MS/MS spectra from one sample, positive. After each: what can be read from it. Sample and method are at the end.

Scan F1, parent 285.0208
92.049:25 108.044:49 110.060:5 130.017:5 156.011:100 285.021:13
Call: Peaks explained: 156.011 C6H6NO2S+, 110.060 C6H8NO+, 108.044 C6H6NO+, 92.049 C6H6N+. Level 2: Sulfachloropyridazine | C10H9ClN4O2S | [M+H]+ | Nc1ccc(S(=O)(=O)Nc2ccc(Cl)nn2)cc1. Retention time: 165 s.

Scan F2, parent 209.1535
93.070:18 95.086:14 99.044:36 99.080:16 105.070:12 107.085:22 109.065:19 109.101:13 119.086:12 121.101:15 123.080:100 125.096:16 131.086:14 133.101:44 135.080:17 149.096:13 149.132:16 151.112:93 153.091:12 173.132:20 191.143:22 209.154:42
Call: Fragment formulas: 151.112 C10H15O+, 133.101 C10H13+, 123.080 C8H11O+. Composition C13H21O2+; not identified further. Confidence 1.00. Retention time: 166 s.

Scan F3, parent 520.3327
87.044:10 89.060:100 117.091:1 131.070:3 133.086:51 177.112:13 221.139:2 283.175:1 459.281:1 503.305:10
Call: Assigned ions: 133.086 C6H13O3+, 89.060 C4H9O2+. [M+NH4]+, C22H46O12, OCCOCCOCCOCCOCCOCCOCCOCCOCCOCCOCCO, undecaethylene glycol [level 2]. Retention time: 167 s.

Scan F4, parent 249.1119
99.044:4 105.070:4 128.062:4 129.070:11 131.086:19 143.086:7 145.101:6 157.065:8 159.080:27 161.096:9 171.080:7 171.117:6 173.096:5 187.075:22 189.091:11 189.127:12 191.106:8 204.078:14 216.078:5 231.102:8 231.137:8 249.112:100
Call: Composition C14H17O4+; not identified further. Confidence 1.00. Retention time: 169 s.

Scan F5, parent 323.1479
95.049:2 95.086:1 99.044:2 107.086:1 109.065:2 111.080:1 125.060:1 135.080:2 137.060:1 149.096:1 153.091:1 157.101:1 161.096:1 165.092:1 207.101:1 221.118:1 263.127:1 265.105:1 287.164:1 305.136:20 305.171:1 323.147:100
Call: Peaks explained: 305.136 C15H22NaO5+, 99.044 C5H7O2+. C15H24NaO6+; most likely C15H24O6 as [M+Na]+. No structure assigned. Confidence 0.91. Retention time: 169 s.

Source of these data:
Study organism: Homo sapiens
Acquired on: Q Exactive
Material: surface swab
Setting: house
Extract: ethanol
Data set: Homechem LCMS data
Keywords: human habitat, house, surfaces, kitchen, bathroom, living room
